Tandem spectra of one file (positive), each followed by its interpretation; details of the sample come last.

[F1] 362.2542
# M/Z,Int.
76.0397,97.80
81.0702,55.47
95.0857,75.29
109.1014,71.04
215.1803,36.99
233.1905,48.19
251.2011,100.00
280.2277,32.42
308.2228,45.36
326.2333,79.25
Ion C18H36NO6+, likely [M+H]+ of C18H35NO6; structure open. Likely class: Carboxylic acids and derivatives. It comes off at 6.2 min.
Annotated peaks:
76.0397: C2H6NO2+
81.0702: C6H9+
95.0857: C7H11+
109.1014: C8H13+
215.1803: C16H23+
233.1905: C16H25O+
251.2011: C16H27O2+
280.2277: C17H30NO2+
308.2228: C18H30NO3+
326.2333: C18H32NO4+
Chance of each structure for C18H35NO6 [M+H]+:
16% O=C(O)CNC(=O)CCCCCCCC(O)C(O)CCCCCCO (in silico)
84% none of these

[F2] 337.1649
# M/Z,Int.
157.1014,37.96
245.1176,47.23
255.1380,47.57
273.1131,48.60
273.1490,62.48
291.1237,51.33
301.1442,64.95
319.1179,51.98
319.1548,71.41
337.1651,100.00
Ion C18H25O6+, likely [M+H]+ of C18H24O6; structure open. It comes off at 6.2 min.
Annotated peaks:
157.1014: C12H13+
245.1176: C15H17O3+
255.1380: C17H19O2+
273.1131: C16H17O4+
273.1490: C17H21O3+
291.1237: C16H19O5+
301.1442: C18H21O4+
319.1548: C18H23O5+
337.1651: C18H25O6+ precursor

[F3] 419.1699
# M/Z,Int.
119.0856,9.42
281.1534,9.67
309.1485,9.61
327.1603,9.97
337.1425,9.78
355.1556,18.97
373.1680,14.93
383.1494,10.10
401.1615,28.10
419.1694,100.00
The ion is C22H27O8+. It comes off at 6.3 min.
Annotated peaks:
119.0856: C9H11+
281.1534: C19H21O2+
309.1485: C20H21O3+
327.1603: C20H23O4+
337.1425: C21H21O4+
355.1556: C21H23O5+
383.1494: C22H23O6+
401.1615: C22H25O7+
419.1694: C22H27O8+ precursor

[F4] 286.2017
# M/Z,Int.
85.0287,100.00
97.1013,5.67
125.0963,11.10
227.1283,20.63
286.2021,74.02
The ion is C15H28NO4+. Likely class: Fatty Acyls. It comes off at 6.3 min.
Annotated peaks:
85.0287: C4H5O2+
97.1013: C7H13+
125.0963: C8H13O+
227.1283: C12H19O4+
286.2021: C15H28NO4+ precursor

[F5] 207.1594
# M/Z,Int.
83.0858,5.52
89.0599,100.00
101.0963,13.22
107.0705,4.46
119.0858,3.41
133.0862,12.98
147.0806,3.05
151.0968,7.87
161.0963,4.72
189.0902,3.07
Triethylene glycol monobutyl ether, CCCCOCCOCCOCCO; C10H22O4, [M+H]+. No standard was run. Likely class: Organooxygen compounds. It comes off at 6.3 min.
Annotated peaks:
83.0858: C6H11+
89.0599: C4H9O2+ (*CCOCCO)
101.0963: C6H13O+ (*CCOCCCC)
107.0705: C4H11O3+ (*OCCOCCO)
133.0862: C6H13O3+ (*CCOCCOCCO)
151.0968: C6H15O4+ (*OCCOCCOCCO)
Chance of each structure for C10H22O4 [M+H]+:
96% Triethylene glycol monobutyl ether, CCCCOCCOCCOCCO
4% none of these

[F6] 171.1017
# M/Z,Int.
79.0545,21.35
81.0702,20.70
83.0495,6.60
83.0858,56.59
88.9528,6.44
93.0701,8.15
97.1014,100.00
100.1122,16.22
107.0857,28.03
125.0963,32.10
The ion is C9H15O3+. It comes off at 6.3 min.
Annotated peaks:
79.0545: C6H7+
81.0702: C6H9+
83.0495: C5H7O+
83.0858: C6H11+
93.0701: C7H9+
97.1014: C7H13+
107.0857: C8H11+
125.0963: C8H13O+

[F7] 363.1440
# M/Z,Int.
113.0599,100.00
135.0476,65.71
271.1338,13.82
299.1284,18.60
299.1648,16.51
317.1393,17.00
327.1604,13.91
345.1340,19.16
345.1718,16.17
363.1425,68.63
The ion is C19H23O7+. It comes off at 6.3 min.
Annotated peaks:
113.0599: C6H9O2+
271.1338: C17H19O3+
299.1284: C18H19O4+
317.1393: C18H21O5+
345.1340: C19H21O6+
363.1425: C19H23O7+ precursor

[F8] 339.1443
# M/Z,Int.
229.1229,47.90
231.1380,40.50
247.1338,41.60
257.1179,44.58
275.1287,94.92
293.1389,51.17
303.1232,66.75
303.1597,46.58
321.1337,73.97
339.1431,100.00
Ion C17H23O7+, likely [M+H]+ of C17H22O7; structure open. It comes off at 6.3 min.
Annotated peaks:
229.1229: C15H17O2+
231.1380: C15H19O2+
247.1338: C15H19O3+
257.1179: C16H17O3+
275.1287: C16H19O4+
293.1389: C16H21O5+
303.1232: C17H19O5+
321.1337: C17H21O6+
339.1431: C17H23O7+ precursor

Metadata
Source given for the study: environmental samples
MS platform: Q Exactive
Preparation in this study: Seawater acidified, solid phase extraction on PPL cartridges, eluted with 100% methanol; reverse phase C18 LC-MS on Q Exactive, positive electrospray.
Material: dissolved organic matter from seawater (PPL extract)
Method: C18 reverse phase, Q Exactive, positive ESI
Extract: solid phase extraction (PPL), methanol
Data set: Lab ETNP 2017 and 2018
